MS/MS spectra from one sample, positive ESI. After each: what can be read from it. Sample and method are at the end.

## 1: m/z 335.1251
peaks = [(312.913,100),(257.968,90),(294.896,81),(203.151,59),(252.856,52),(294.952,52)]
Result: Unknown. Retention 4.1 min.

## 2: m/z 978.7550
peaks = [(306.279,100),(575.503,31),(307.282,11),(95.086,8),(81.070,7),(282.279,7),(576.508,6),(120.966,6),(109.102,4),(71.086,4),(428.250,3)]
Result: C57H105NO9P+; most likely C57H104NO9P as [M+H]+. No structure assigned. Likely class: Glycerophospholipids. (p = 0.95). Retention 9.5 min.
Annotated peaks: 81.070 = C6H9+; 95.086 = C7H11+; 109.102 = C8H13+; 282.279 = C18H36NO+; 306.279 = C20H36NO+; 575.503 = C37H67O4+
Candidates for C57H104NO9P [M+H]+, with the chance of each: CCCCCC=CCC=CCCCCCCCC(=O)NCCOP(=O)(O)OCC(COC(=O)CCCCCCCCCCCCCCC)OC(=O)CCCCCCCC=CCC=CCCCCC (0.45); CCCCCC=CCC=CCCCCCCCC(=O)NCCOP(=O)(O)OCC(COC(=O)CCCCCCCC=CCC=CCCCCC)OC(=O)CCCCCCCCCCCCCCC (0.25); something else (0.30)

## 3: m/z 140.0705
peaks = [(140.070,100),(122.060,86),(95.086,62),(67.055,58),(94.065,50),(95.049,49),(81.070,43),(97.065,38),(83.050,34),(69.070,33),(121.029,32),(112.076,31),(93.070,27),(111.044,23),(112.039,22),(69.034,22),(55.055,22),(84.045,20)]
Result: The ion is C7H10NO2+. (p = 0.98). Retention 0.2 min.
Annotated peaks: 55.055 = C4H7+ (C3H3NO2 lost); 67.055 = C5H7+ (C2H3NO2 lost); 69.034 = C4H5O+ (C3H5NO lost); 69.070 = C5H9+ (C2HNO2 lost); 81.070 = C6H9+ (CHNO2 lost); 83.050 = C5H7O+ (C2H3NO lost); 84.045 = C4H6NO+ (C3H4O lost); 94.065 = C6H8N+ (CH2O2 lost); 95.049 = C6H7O+ (CH3NO lost); 97.065 = C6H9O+ (HNCO lost); 111.044 = C6H7O2+ (CH3N lost); 112.039 = C5H6NO2+ (C2H4 lost); 112.076 = C6H10NO+ (CO lost); 122.060 = C7H8NO+ (H2O lost); 140.070 = C7H10NO2+ (precursor)

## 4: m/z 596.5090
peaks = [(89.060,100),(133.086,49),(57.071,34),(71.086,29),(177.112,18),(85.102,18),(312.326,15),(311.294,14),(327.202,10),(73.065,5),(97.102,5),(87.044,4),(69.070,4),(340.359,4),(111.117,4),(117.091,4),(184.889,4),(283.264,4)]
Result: C32H70NO8+; most likely C32H66O8 as [M+NH4]+. No structure assigned. Likely class: Organooxygen compounds. (p = 0.96). Retention 9.4 min.
Annotated peaks: 57.071 = C4H9+; 69.070 = C5H9+; 71.086 = C5H11+; 73.065 = C4H9O+; 85.102 = C6H13+; 87.044 = C4H7O2+; 97.102 = C7H13+; 111.117 = C8H15+; 117.091 = C6H13O2+; 312.326 = C20H42NO+; 327.202 = C14H31O8+
Candidates for C32H66O8 [M+NH4]+, with the chance of each: CCCCCCCCCCCCCCCCCCOCCOCCOCCOCCOCCOCCOCCO (0.51); something else (0.49)

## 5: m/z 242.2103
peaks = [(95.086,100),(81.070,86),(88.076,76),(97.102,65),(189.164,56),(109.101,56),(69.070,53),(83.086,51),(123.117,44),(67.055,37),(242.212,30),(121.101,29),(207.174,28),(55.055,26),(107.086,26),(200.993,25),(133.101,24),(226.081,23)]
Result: The ion is C14H28NO2+. (p = 0.99). Retention 5.3 min.
Annotated peaks: 55.055 = C4H7+; 67.055 = C5H7+; 69.070 = C5H9+; 81.070 = C6H9+; 83.086 = C6H11+; 95.086 = C7H11+; 97.102 = C7H13+; 107.086 = C8H11+; 109.101 = C8H13+; 121.101 = C9H13+; 123.117 = C9H15+; 133.101 = C10H13+; 189.164 = C14H21+ (2 H2O + NH3 lost); 207.174 = C14H23O+ (H2O + NH3 lost); 242.212 = C14H28NO2+ (precursor)

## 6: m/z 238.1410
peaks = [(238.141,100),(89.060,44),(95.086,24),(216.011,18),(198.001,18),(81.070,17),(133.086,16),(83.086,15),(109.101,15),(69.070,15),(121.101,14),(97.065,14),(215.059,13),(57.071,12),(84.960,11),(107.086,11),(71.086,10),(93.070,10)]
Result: The ion is C11H21NNaO3+. Another ion of the same compound would help confirm this. (p = 0.92). Retention 3.8 min.
Annotated peaks: 57.071 = C4H9+; 69.070 = C5H9+; 71.086 = C5H11+; 81.070 = C6H9+; 83.086 = C6H11+; 93.070 = C7H9+; 95.086 = C7H11+; 97.065 = C6H9O+; 107.086 = C8H11+; 109.101 = C8H13+; 121.101 = C9H13+; 238.141 = C11H21NNaO3+ (precursor)

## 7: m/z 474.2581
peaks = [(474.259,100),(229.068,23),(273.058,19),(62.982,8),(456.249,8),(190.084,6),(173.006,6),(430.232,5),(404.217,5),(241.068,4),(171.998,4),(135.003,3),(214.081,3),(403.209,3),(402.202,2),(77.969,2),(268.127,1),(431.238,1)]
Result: Unassigned. Retention 11.5 min.

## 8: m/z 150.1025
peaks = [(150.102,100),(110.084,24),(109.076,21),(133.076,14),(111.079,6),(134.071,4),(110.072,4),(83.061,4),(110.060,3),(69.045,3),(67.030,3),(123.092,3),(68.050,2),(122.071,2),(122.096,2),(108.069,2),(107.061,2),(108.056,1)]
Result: The ion is C8H12N3+. (p = 1.00). Retention 12.1 min.
Annotated peaks: 67.030 = C3H3N2+ (C5H9N lost); 68.050 = C4H6N+ (C4H6N2 lost); 69.045 = C3H5N2+ (C5H7N lost); 83.061 = C4H7N2+ (C4H5N lost); 107.061 = C6H7N2+ (C2H5N lost); 108.056 = C5H6N3+ (C3H6 lost); 109.076 = C6H9N2+ (C2H3N lost); 110.072 = C5H8N3+ (C3H4 lost); 122.071 = C6H8N3+ (C2H4 lost); 123.092 = C7H11N2+ (HCN lost); 133.076 = C8H9N2+ (NH3 lost); 134.071 = C7H8N3+ (CH4 lost); 150.102 = C8H12N3+ (precursor)

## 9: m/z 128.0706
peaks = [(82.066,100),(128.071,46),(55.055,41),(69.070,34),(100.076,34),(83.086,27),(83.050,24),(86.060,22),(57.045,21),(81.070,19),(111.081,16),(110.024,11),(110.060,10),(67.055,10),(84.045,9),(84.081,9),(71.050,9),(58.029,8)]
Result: The ion is C6H10NO2+. (p = 1.00). Retention 0.2 min.
Annotated peaks: 55.055 = C4H7+ (C2H3NO2 lost); 58.029 = C2H4NO+ (C4H6O lost); 67.055 = C5H7+ (CH3NO2 lost); 69.070 = C5H9+ (CHNO2 lost); 71.050 = C4H7O+ (C2H3NO lost); 82.066 = C5H8N+ (CH2O2 lost); 83.050 = C5H7O+ (CH3NO lost); 84.045 = C4H6NO+ (C2H4O lost); 84.081 = C5H10N+ (CO2 lost); 86.060 = C4H8NO+ (C2H2O lost); 100.076 = C5H10NO+ (CO lost); 110.060 = C6H8NO+ (H2O lost); 128.071 = C6H10NO2+ (precursor)

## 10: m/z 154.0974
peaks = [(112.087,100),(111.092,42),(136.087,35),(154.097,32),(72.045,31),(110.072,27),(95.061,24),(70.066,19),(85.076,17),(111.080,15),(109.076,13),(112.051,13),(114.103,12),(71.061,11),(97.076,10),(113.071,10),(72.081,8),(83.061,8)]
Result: C7H12N3O+; most likely C7H11N3O as [M+H]+. No structure assigned. (p = 0.80). Retention 10.4 min.
Annotated peaks: 70.066 = C4H8N+ (C3H4N2O lost); 71.061 = C3H7N2+ (C4H5NO lost); 72.045 = C3H6NO+ (C4H6N2 lost); 72.081 = C4H10N+ (C3H2N2O lost); 83.061 = C4H7N2+ (C3H5NO lost); 85.076 = C4H9N2+ (C3H3NO lost); 95.061 = C5H7N2+ (C2H5NO lost); 97.076 = C5H9N2+ (C2H3NO lost); 109.076 = C6H9N2+ (CH3NO lost); 110.072 = C5H8N3+ (C2H4O lost); 111.092 = C6H11N2+ (HNCO lost); 112.051 = C4H6N3O+ (C3H6 lost); 112.087 = C5H10N3+ (C2H2O lost); 113.071 = C5H9N2O+ (C2H3N lost); 136.087 = C7H10N3+ (H2O lost); 154.097 = C7H12N3O+ (precursor)
Candidates for C7H11N3O [M+H]+, with the chance of each: N-Acetylhistamine, CC(=O)NCCc1c[nH]cn1 (0.39); something else (0.61)

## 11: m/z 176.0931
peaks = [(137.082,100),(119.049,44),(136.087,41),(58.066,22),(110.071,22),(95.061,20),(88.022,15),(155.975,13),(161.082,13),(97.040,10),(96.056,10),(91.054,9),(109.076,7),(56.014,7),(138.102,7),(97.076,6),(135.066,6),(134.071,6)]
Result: The ion is C8H10N5+. (p = 0.92). Retention 9.4 min.
Annotated peaks: 95.061 = C5H7N2+ (C3H3N3 lost); 96.056 = C4H6N3+ (C4H4N2 lost); 109.076 = C6H9N2+ (C2HN3 lost); 110.071 = C5H8N3+ (C3H2N2 lost); 134.071 = C7H8N3+ (CH2N2 lost); 135.066 = C6H7N4+ (C2H3N lost); 136.087 = C7H10N3+ (CN2 lost); 137.082 = C6H9N4+ (C2HN lost)

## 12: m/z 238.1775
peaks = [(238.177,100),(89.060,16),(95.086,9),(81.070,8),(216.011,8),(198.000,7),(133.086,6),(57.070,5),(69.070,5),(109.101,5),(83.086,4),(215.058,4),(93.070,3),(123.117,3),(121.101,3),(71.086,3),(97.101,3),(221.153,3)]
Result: The ion is C12H25NNaO2+. Another ion of the same compound would help confirm this. (p = 0.98). Retention 4.3 min.
Annotated peaks: 57.070 = C4H9+; 69.070 = C5H9+; 71.086 = C5H11+; 81.070 = C6H9+; 83.086 = C6H11+; 93.070 = C7H9+; 95.086 = C7H11+; 97.101 = C7H13+; 109.101 = C8H13+; 121.101 = C9H13+; 123.117 = C9H15+; 238.177 = C12H25NNaO2+ (precursor)

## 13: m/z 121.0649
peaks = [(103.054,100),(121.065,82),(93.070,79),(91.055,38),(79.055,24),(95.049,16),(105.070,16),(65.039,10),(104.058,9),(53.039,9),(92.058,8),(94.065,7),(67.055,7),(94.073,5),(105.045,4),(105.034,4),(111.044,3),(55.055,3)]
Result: The ion is C8H9O+. Likely class: Benzene and substituted derivatives. (p = 1.00). Retention 0.1 min.
Annotated peaks: 53.039 = C4H5+ (C4H4O lost); 65.039 = C5H5+ (C3H4O lost); 67.055 = C5H7+ (C3H2O lost); 79.055 = C6H7+ (C2H2O lost); 91.055 = C7H7+ (CH2O lost); 93.070 = C7H9+ (CO lost); 95.049 = C6H7O+ (C2H2 lost); 103.054 = C8H7+ (H2O lost); 121.065 = C8H9O+ (precursor)

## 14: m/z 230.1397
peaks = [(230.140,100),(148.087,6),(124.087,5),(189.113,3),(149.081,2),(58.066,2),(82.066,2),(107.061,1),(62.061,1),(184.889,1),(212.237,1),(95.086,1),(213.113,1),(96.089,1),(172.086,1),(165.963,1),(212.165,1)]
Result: The ion is C12H16N5+. Likely class: Diazines. (p = 1.00). Retention 9.3 min.
Annotated peaks: 58.066 = C3H8N+; 82.066 = C5H8N+; 95.086 = C7H11+; 107.061 = C6H7N2+; 124.087 = C6H10N3+; 148.087 = C8H10N3+ (C4H6N2 lost); 172.086 = C10H10N3+ (C2H6N2 lost); 189.113 = C10H13N4+ (C2H3N lost); 230.140 = C12H16N5+ (precursor)

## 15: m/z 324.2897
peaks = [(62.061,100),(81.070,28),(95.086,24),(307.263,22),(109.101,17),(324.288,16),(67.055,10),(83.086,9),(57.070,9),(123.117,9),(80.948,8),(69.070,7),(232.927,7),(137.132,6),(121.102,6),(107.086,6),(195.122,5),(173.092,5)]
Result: N-acylethanolamine; NAE 18:2; C20H37NO2; [M+H]+. Retention 7.1 min.
Annotated peaks: 57.070 = C4H9+; 62.061 = C2H8NO+; 67.055 = C5H7+; 69.070 = C5H9+; 81.070 = C6H9+; 83.086 = C6H11+; 95.086 = C7H11+; 107.086 = C8H11+; 109.101 = C8H13+; 121.102 = C9H13+; 123.117 = C9H15+; 137.132 = C10H17+; 324.288 = C20H38NO2+ (precursor)

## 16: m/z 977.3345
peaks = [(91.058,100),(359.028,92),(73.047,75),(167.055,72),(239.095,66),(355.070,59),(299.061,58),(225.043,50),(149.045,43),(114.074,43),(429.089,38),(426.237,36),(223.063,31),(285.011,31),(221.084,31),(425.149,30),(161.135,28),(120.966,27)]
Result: Unassigned. Retention 11.5 min.

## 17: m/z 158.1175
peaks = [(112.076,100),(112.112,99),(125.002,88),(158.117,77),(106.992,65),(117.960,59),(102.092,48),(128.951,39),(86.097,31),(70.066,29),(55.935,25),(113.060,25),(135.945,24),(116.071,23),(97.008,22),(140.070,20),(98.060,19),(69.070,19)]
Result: The ion is C8H16NO2+. (p = 0.96). Retention 6.4 min.
Annotated peaks: 69.070 = C5H9+ (C3H7NO2 lost); 70.066 = C4H8N+ (C4H8O2 lost); 86.097 = C5H12N+ (C3H4O2 lost); 98.060 = C5H8NO+ (C3H8O lost); 102.092 = C5H12NO+ (C3H4O lost); 112.076 = C6H10NO+ (C2H6O lost); 112.112 = C7H14N+ (CH2O2 lost); 113.060 = C6H9O2+ (C2H7N lost); 116.071 = C5H10NO2+ (C3H6 lost); 158.117 = C8H16NO2+ (precursor)

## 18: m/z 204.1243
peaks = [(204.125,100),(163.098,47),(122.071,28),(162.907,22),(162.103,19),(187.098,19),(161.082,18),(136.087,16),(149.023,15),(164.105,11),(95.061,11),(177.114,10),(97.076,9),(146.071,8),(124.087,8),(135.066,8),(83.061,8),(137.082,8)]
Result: The ion is C10H14N5+. (p = 0.99). Retention 9.5 min.
Annotated peaks: 83.061 = C4H7N2+; 95.061 = C5H7N2+; 97.076 = C5H9N2+; 122.071 = C6H8N3+ (C4H6N2 lost); 124.087 = C6H10N3+ (C4H4N2 lost); 135.066 = C6H7N4+ (C4H7N lost); 136.087 = C7H10N3+ (C3H4N2 lost); 137.082 = C6H9N4+ (C4H5N lost); 146.071 = C8H8N3+ (C2H6N2 lost); 161.082 = C8H9N4+ (C2H5N lost); 162.103 = C9H12N3+ (CH2N2 lost); 163.098 = C8H11N4+ (C2H3N lost); 164.105 = C8H12N4+•; 187.098 = C10H11N4+ (NH3 lost); 204.125 = C10H14N5+ (precursor)

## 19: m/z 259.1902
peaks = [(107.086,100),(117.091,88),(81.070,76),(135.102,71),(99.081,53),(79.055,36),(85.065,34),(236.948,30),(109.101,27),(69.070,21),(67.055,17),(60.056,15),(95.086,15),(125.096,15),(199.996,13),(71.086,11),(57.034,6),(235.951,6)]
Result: C14H27O4+; most likely C14H26O4 as [M+H]+. No structure assigned. (p = 0.91). Retention 4.0 min.
Annotated peaks: 57.034 = C3H5O+; 67.055 = C5H7+; 69.070 = C5H9+; 71.086 = C5H11+; 79.055 = C6H7+; 81.070 = C6H9+; 85.065 = C5H9O+; 95.086 = C7H11+; 99.081 = C6H11O+; 107.086 = C8H11+; 109.101 = C8H13+; 117.091 = C6H13O2+; 125.096 = C8H13O+; 135.102 = C6H15O3+

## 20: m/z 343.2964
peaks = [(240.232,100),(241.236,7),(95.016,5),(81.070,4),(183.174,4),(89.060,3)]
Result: The ion is C19H39N2O3+. (p = 1.00). Retention 5.3 min.
Annotated peaks: 81.070 = C6H9+; 240.232 = C15H30NO+

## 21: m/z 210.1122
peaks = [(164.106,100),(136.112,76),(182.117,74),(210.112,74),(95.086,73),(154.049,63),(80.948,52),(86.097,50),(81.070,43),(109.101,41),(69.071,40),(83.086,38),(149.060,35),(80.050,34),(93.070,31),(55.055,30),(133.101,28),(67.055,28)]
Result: C11H16NO3+; most likely C11H15NO3 as [M+H]+. No structure assigned. (p = 0.92). Retention 7.9 min.
Annotated peaks: 55.055 = C4H7+; 67.055 = C5H7+; 69.071 = C5H9+; 80.050 = C5H6N+; 81.070 = C6H9+; 83.086 = C6H11+; 86.097 = C5H12N+; 93.070 = C7H9+; 95.086 = C7H11+; 109.101 = C8H13+; 133.101 = C10H13+ (CH3NO3 lost); 136.112 = C9H14N+ (C2H2O3 lost); 149.060 = C9H9O2+ (C2H7NO lost); 154.049 = C7H8NO3+ (C4H8 lost); 164.106 = C10H14NO+ (CH2O2 lost); 182.117 = C10H16NO2+ (CO lost); 210.112 = C11H16NO3+ (precursor)

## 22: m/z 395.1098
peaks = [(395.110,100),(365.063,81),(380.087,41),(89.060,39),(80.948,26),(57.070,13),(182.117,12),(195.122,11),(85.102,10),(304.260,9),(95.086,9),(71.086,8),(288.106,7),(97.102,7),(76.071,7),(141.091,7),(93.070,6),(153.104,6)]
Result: C20H20NaO7+; most likely C20H20O7 as [M+Na]+. No structure assigned. (p = 0.95). Retention 7.5 min.
Annotated peaks: 57.070 = C4H9+; 71.086 = C5H11+; 85.102 = C6H13+; 89.060 = C4H9O2+; 93.070 = C7H9+; 95.086 = C7H11+; 97.102 = C7H13+; 141.091 = C8H13O2+; 365.063 = C18H14NaO7+ (C2H6 lost); 380.087 = C19H17NaO7+•; 395.110 = C20H20NaO7+ (precursor)
Candidates for C20H20O7 [M+Na]+, with the chance of each: Tangeritin, COc1ccc(-c2cc(=O)c3c(OC)c(OC)c(OC)c(OC)c3o2)cc1 (0.22); something else (0.78)

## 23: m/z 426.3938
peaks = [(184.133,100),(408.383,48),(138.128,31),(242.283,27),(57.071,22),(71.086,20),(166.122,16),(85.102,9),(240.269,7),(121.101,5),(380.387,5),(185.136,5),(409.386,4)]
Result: C26H52NO3+; most likely C26H51NO3 as [M+H]+. No structure assigned. Likely class: Fatty Acyls. (p = 0.90). Retention 8.7 min.
Annotated peaks: 57.071 = C4H9+; 71.086 = C5H11+; 85.102 = C6H13+; 121.101 = C9H13+; 138.128 = C9H16N+; 166.122 = C10H16NO+; 184.133 = C10H18NO2+; 240.269 = C16H34N+; 408.383 = C26H50NO2+ (H2O lost)
Candidates for C26H51NO3 [M+H]+, with the chance of each: CCCCCCCCCCCCCCCCNC(=O)CCCCCCCCC(=O)O (in silico) (0.20); something else (0.80)

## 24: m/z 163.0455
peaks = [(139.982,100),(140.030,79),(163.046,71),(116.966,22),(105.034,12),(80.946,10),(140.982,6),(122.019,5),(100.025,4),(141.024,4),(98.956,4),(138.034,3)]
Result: Unknown. Retention 5.6 min.

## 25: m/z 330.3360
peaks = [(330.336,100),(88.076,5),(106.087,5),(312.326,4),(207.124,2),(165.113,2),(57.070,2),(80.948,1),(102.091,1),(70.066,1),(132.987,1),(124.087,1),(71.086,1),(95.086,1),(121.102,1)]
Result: The ion is C20H44NO2+. (p = 1.00). Retention 6.5 min.
Annotated peaks: 57.070 = C4H9+; 71.086 = C5H11+; 95.086 = C7H11+; 121.102 = C9H13+; 312.326 = C20H42NO+ (H2O lost); 330.336 = C20H44NO2+ (precursor)

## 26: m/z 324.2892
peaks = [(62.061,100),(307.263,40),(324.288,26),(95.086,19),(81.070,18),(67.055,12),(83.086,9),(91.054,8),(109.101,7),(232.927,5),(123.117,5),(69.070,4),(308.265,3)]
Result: NAE 18:2, C20H37NO2, [M+H]+; N-acylethanolamine by its class-specific fragments. Retention 6.6 min.
Annotated peaks: 62.061 = C2H8NO+; 67.055 = C5H7+; 69.070 = C5H9+; 81.070 = C6H9+; 83.086 = C6H11+; 91.054 = C7H7+; 95.086 = C7H11+; 109.101 = C8H13+; 123.117 = C9H15+; 307.263 = C20H35O2+ (NH3 lost); 324.288 = C20H38NO2+ (precursor)

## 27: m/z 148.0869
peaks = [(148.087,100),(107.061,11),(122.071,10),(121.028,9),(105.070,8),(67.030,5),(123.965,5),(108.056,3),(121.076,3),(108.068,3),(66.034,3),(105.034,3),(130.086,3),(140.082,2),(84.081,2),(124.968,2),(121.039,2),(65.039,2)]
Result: The ion is C8H10N3+. (p = 0.99). Retention 9.1 min.
Annotated peaks: 65.039 = C5H5+ (C3H5N3 lost); 66.034 = C4H4N+ (C4H6N2 lost); 67.030 = C3H3N2+ (C5H7N lost); 107.061 = C6H7N2+ (C2H3N lost); 108.056 = C5H6N3+ (C3H4 lost); 108.068 = C6H8N2+•; 121.076 = C7H9N2+ (HCN lost); 122.071 = C6H8N3+ (C2H2 lost); 148.087 = C8H10N3+ (precursor)

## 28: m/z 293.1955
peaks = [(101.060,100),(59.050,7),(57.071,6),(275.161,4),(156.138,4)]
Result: C14H29O6+; most likely C14H28O6 as [M+H]+. No structure assigned. (p = 0.95). Retention 4.0 min.
Annotated peaks: 57.071 = C4H9+; 59.050 = C3H7O+; 101.060 = C5H9O2+

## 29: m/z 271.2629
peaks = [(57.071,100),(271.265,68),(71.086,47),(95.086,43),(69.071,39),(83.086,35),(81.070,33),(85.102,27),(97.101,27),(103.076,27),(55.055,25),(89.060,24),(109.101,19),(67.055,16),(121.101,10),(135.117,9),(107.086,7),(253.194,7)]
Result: C17H35O2+; most likely C17H34O2 as [M+H]+. No structure assigned. Likely class: Fatty Acyls. (p = 0.95). Retention 0.1 min.
Annotated peaks: 55.055 = C4H7+; 57.071 = C4H9+; 67.055 = C5H7+; 69.071 = C5H9+; 71.086 = C5H11+; 81.070 = C6H9+; 83.086 = C6H11+; 85.102 = C6H13+; 95.086 = C7H11+; 97.101 = C7H13+; 103.076 = C5H11O2+; 107.086 = C8H11+; 109.101 = C8H13+; 121.101 = C9H13+; 135.117 = C10H15+; 271.265 = C17H35O2+ (precursor)
Candidates for C17H34O2 [M+H]+, with the chance of each: Methyl hexadecanoate, CCCCCCCCCCCCCCCC(=O)OC (0.37); something else (0.63)

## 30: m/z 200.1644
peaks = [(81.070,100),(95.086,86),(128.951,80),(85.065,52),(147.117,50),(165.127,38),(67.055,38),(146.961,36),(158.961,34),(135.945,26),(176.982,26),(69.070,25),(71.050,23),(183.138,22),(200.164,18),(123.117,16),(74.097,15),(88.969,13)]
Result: The ion is C11H22NO2+. (p = 0.96). Retention 4.0 min.
Annotated peaks: 67.055 = C5H7+; 69.070 = C5H9+; 71.050 = C4H7O+; 81.070 = C6H9+; 85.065 = C5H9O+; 95.086 = C7H11+; 123.117 = C9H15+ (C2H7NO2 lost); 147.117 = C11H15+ (2 H2O + NH3 lost); 165.127 = C11H17O+ (H2O + NH3 lost); 183.138 = C11H19O2+ (NH3 lost); 200.164 = C11H22NO2+ (precursor)

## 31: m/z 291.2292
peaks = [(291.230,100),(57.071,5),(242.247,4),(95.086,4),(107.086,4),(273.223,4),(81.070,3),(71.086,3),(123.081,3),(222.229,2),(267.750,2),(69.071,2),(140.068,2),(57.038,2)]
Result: The ion is C17H32NaO2+. Another ion of the same compound would help confirm this. (p = 0.92). Retention 6.8 min.
Annotated peaks: 57.071 = C4H9+; 69.071 = C5H9+; 71.086 = C5H11+; 81.070 = C6H9+; 95.086 = C7H11+; 107.086 = C8H11+; 123.081 = C8H11O+; 291.230 = C17H32NaO2+ (precursor)

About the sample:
Instrument: Q Exactive
Preparation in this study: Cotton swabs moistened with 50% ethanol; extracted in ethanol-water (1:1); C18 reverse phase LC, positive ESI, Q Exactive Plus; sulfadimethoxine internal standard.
Run type: standard
Method: C18 positive ESI Q Exactive Plus
Project: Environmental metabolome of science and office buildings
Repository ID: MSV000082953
